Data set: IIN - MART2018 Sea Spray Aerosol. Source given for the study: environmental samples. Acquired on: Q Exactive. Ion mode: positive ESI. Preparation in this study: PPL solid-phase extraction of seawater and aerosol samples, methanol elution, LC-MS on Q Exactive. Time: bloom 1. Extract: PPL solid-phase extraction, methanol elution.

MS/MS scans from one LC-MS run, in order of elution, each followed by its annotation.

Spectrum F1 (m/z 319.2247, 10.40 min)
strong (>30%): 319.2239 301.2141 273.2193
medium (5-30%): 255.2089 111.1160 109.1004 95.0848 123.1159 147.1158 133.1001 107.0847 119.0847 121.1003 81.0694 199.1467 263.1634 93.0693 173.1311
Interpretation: The ion is C20H31O3+. Likely class: Prenol lipids.
Fragment ions: 319.2239 precursor | 301.2141 C20H29O2+ loss of H2O | 273.2193 C19H29O+ loss of CH2O2 | 263.1634 C16H23O3+ loss of C4H8 | 255.2089 C19H27+ loss of CH2O2 + H2O | 199.1467 C15H19+ | 173.1311 C13H17+ | 147.1158 C11H15+ | 133.1001 C10H13+ | 123.1159 C9H15+ | 121.1003 C9H13+ | 119.0847 C9H11+ | 111.1160 C8H15+ | 109.1004 C8H13+ | 107.0847 C8H11+ | 95.0848 C7H11+ | 93.0693 C7H9+ | 81.0694 C6H9+

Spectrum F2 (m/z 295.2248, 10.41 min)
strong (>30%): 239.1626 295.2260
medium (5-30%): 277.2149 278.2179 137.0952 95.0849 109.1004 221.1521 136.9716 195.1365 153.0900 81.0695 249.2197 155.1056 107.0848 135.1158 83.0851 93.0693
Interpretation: The ion is C18H31O3+.
Fragment ions: 295.2260 precursor | 277.2149 C18H29O2+ loss of H2O | 249.2197 C17H29O+ loss of CH2O2 | 239.1626 C14H23O3+ loss of C4H8 | 221.1521 C14H21O2+ loss of C4H10O | 195.1365 C12H19O2+ | 155.1056 C9H15O2+ | 153.0900 C9H13O2+ | 137.0952 C9H13O+ | 135.1158 C10H15+ | 109.1004 C8H13+ | 107.0848 C8H11+ | 95.0849 C7H11+ | 93.0693 C7H9+ | 83.0851 C6H11+ | 81.0695 C6H9+

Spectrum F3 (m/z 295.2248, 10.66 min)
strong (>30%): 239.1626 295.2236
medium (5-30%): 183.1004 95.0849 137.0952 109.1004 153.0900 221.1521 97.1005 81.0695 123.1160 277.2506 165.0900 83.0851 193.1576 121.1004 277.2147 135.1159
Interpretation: The ion is C18H31O3+.
Fragment ions: 295.2236 precursor | 277.2147 C18H29O2+ loss of H2O | 239.1626 C14H23O3+ loss of C4H8 | 221.1521 C14H21O2+ loss of C4H10O | 193.1576 C13H21O+ | 183.1004 C10H15O3+ | 165.0900 C10H13O2+ | 153.0900 C9H13O2+ | 137.0952 C9H13O+ | 135.1159 C10H15+ | 123.1160 C9H15+ | 121.1004 C9H13+ | 109.1004 C8H13+ | 97.1005 C7H13+ | 95.0849 C7H11+ | 83.0851 C6H11+ | 81.0695 C6H9+

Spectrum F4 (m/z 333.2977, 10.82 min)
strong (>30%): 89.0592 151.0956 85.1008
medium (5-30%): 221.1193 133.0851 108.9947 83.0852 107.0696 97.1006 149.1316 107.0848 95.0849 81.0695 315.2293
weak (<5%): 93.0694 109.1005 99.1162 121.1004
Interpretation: Likely formula C19H40O4 ([M+H]+, ion C19H41O4+).
Fragment ions: 151.0956 C6H15O4+ | 149.1316 C11H17+ | 109.1005 C8H13+ | 107.0848 C8H11+ | 107.0696 C4H11O3+ | 97.1006 C7H13+ | 95.0849 C7H11+ | 93.0694 C7H9+ | 85.1008 C6H13+ | 83.0852 C6H11+ | 81.0695 C6H9+
Chance of each structure for C19H40O4 [M+H]+: 2-[2-(2-tridecoxyethoxy)ethoxy]ethanol, CCCCCCCCCCCCCOCCOCCOCCO 0.51 | not listed 0.49

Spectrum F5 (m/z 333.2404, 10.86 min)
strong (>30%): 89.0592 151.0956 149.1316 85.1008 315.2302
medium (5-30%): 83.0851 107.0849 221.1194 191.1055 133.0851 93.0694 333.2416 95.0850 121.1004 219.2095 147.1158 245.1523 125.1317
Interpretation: The ion is C21H33O3+.
Fragment ions: 333.2416 precursor | 315.2302 C21H31O2+ loss of H2O | 245.1523 C16H21O2+ loss of C5H12O | 219.2095 C16H27+ | 191.1055 C12H15O2+ | 149.1316 C11H17+ | 147.1158 C11H15+ | 125.1317 C9H17+ | 121.1004 C9H13+ | 107.0849 C8H11+ | 95.0850 C7H11+ | 93.0694 C7H9+ | 85.1008 C6H13+ | 83.0851 C6H11+
